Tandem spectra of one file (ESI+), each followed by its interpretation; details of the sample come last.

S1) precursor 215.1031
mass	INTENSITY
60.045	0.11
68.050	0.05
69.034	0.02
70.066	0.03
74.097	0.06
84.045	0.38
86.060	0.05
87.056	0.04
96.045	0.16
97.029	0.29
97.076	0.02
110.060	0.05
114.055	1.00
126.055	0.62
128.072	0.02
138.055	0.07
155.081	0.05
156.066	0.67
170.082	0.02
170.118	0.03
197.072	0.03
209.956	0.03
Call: Composition C9H15N2O4+; not identified further. Estimated probability 0.99. Eluted at 0.9 min.
Peaks: 156.066: C7H10NO3+ (loss of C2H5NO); 155.081: C7H11N2O2+ (loss of C2H4O2); 138.055: C7H8NO2+ (loss of C2H7NO2); 126.055: C6H8NO2+ (loss of C3H7NO2); 114.055: C5H8NO2+; 110.060: C6H8NO+; 97.029: C5H5O2+; 96.045: C5H6NO+; 87.056: C3H7N2O+; 86.060: C4H8NO+; 84.045: C4H6NO+; 74.097: C4H12N+; 68.050: C4H6N+; 60.045: C2H6NO+

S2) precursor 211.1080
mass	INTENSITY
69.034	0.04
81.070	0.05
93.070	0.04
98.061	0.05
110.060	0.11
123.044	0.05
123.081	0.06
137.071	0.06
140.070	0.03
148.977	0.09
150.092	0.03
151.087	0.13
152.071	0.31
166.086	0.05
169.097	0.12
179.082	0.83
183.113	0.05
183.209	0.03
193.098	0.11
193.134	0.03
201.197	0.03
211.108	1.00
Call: Composition C10H15N2O3+; not identified further. Estimated probability 0.98. Eluted at 1.0 min.
Peaks: 211.108: C10H15N2O3+ (precursor); 193.098: C10H13N2O2+ (loss of H2O); 183.113: C9H15N2O2+ (loss of CO); 179.082: C9H11N2O2+ (loss of CH4O); 169.097: C8H13N2O2+ (loss of C2H2O); 166.086: C9H12NO2+ (loss of CH3NO); 152.071: C8H10NO2+ (loss of C2H5NO); 151.087: C8H11N2O+ (loss of C2H4O2); 150.092: C9H12NO+ (loss of CH3NO2); 140.070: C7H10NO2+ (loss of C3H5NO); 137.071: C7H9N2O+ (loss of C3H6O2); 123.081: C8H11O+ (loss of C2H4N2O2); 123.044: C7H7O2+ (loss of C3H8N2O); 110.060: C6H8NO+; 98.061: C5H8NO+; 93.070: C7H9+; 81.070: C6H9+; 69.034: C4H5O+

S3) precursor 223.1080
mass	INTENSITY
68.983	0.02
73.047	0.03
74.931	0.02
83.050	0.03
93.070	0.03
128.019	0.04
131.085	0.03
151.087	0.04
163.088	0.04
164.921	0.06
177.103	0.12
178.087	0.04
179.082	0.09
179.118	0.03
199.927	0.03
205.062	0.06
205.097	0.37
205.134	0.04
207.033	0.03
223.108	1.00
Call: Composition C11H15N2O3+; not identified further. Estimated probability 0.99. Eluted at 1.1 min.
Peaks: 223.108: C11H15N2O3+ (precursor); 205.097: C11H13N2O2+ (loss of H2O); 179.118: C10H15N2O+ (loss of CO2); 179.082: C9H11N2O2+ (loss of C2H4O); 178.087: C10H12NO2+ (loss of CH3NO); 177.103: C10H13N2O+ (loss of CH2O2); 163.088: C9H11N2O+ (loss of C2H4O2); 151.087: C8H11N2O+ (loss of C3H4O2); 131.085: C10H11+ (loss of CH4N2O3); 93.070: C7H9+; 83.050: C5H7O+

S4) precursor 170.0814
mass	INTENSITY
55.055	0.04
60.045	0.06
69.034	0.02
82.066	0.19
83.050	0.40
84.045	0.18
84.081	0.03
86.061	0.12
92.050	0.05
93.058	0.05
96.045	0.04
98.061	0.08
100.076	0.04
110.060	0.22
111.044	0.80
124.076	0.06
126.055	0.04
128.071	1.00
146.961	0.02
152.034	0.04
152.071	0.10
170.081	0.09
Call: Composition C8H12NO3+; not identified further. Possibly formed in the source. Estimated probability 1.00. Eluted at 1.2 min.
Peaks: 170.081: C8H12NO3+ (precursor); 152.071: C8H10NO2+ (loss of H2O); 128.071: C6H10NO2+ (loss of C2H2O); 124.076: C7H10NO+ (loss of CH2O2); 111.044: C6H7O2+ (loss of C2H5NO); 110.060: C6H8NO+ (loss of C2H4O2); 98.061: C5H8NO+ (loss of C3H4O2); 92.050: C6H6N+ (loss of C2H6O3); 86.061: C4H8NO+ (loss of C4H4O2); 84.045: C4H6NO+ (loss of C4H6O2); 83.050: C5H7O+ (loss of C3H5NO2); 82.066: C5H8N+ (loss of C3H4O3); 60.045: C2H6NO+; 55.055: C4H7+

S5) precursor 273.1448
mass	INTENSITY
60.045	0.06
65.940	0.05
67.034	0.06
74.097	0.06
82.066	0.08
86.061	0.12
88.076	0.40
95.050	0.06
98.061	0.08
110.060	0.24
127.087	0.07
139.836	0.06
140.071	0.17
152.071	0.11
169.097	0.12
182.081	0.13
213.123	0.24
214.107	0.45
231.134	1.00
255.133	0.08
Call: Composition C12H21N2O5+; not identified further. Estimated probability 0.99. Eluted at 1.3 min.
Peaks: 231.134: C10H19N2O4+ (loss of C2H2O); 214.107: C10H16NO4+ (loss of C2H5NO); 169.097: C8H13N2O2+; 152.071: C8H10NO2+; 140.071: C7H10NO2+; 127.087: C6H11N2O+; 110.060: C6H8NO+; 98.061: C5H8NO+; 95.050: C6H7O+; 88.076: C4H10NO+; 86.061: C4H8NO+; 82.066: C5H8N+; 74.097: C4H12N+; 60.045: C2H6NO+

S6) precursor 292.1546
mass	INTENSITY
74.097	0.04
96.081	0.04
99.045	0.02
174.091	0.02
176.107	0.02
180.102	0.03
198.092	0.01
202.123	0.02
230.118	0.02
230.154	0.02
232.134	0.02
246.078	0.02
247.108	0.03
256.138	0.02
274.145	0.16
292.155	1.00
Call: Composition C16H22NO4+; not identified further. Estimated probability 0.98. Eluted at 1.3 min.
Peaks: 292.155: C16H22NO4+ (precursor); 274.145: C16H20NO3+ (loss of H2O); 232.134: C14H18NO2+ (loss of C2H4O2); 230.118: C14H16NO2+ (loss of C2H6O2); 202.123: C13H16NO+ (loss of C3H6O3); 198.092: C13H12NO+ (loss of C3H10O3); 176.107: C11H14NO+; 174.091: C11H12NO+; 99.045: C5H7O2+; 96.081: C6H10N+; 74.097: C4H12N+
Chance of each structure for C16H21NO4 [M+H]+: O=C1CC2CC3C(=O)C4(O)N5CCCC13C4(C2)C(O)CC5, p=26%; CC1(O)CC(=O)C23CCC4N5CCC(O5)C42C(=O)CC3C1, p=8%; CC1CC(=O)C23CCC4N5CCC(O5)C42C(=O)CC3C1O (in silico), p=4%; O=C1CC2CC(C(=O)O)CC3(O)N4CCC=C1C23CCC4 (in silico), p=3%; something else, p=59%

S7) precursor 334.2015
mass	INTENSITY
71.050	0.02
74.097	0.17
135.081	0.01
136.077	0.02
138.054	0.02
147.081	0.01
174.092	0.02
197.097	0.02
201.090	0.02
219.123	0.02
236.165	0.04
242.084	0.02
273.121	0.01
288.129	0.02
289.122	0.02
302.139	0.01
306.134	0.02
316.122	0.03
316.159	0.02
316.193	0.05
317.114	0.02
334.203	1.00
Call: Composition C19H28NO4+; not identified further. Estimated probability 0.96. Eluted at 2.2 min.
Peaks: 334.203: C19H28NO4+ (precursor); 236.165: C14H22NO2+ (loss of C5H6O2); 174.092: C11H12NO+; 147.081: C10H11O+; 136.077: C8H10NO+; 135.081: C9H11O+; 74.097: C4H12N+; 71.050: C4H7O+

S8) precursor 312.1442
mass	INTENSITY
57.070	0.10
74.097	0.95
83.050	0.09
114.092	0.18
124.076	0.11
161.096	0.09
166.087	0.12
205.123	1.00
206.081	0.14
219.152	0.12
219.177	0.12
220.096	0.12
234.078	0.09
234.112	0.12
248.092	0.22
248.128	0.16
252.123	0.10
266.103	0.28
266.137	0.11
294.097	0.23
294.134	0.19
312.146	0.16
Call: Composition C15H22NO6+; not identified further. Estimated probability 0.99. Eluted at 2.5 min.
Peaks: 312.146: C15H22NO6+ (precursor); 266.103: C13H16NO5+ (loss of C2H6O); 252.123: C13H18NO4+ (loss of C2H4O2); 248.128: C14H18NO3+ (loss of CH2O2 + H2O); 248.092: C13H14NO4+ (loss of C2H8O2); 206.081: C11H12NO3+; 205.123: C13H17O2+; 166.087: C9H12NO2+; 161.096: C11H13O+; 124.076: C7H10NO+; 114.092: C6H12NO+; 83.050: C5H7O+; 74.097: C4H12N+; 57.070: C4H9+
Chance of each structure for C15H21NO6 [M+H]+: Domoic acid, CC(=CC=CC(C)C(=O)O)C1CNC(C(=O)O)C1CC(=O)O, p=9%; CC(C)CC(NC(Cc1ccc(O)c(O)c1)C(=O)O)C(=O)O, p=6%; O=C(O)CC(C(=O)O)N(C(=O)C1CCCCC1)C(=O)C1CC1 (in silico), p=3%; something else, p=82%

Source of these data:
Source given for the study: environmental samples
Mass spectrometer: Q Exactive HF
Preparation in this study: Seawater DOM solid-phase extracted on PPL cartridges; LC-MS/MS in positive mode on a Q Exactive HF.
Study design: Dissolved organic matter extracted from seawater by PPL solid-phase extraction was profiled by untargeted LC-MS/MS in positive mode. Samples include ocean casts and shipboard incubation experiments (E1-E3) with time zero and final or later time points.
Sample: method: LC-MS/MS positive mode, Q Exactive HF; setting: ocean cast 43; material: seawater dissolved organic matter; extract: PPL solid-phase extraction
Study: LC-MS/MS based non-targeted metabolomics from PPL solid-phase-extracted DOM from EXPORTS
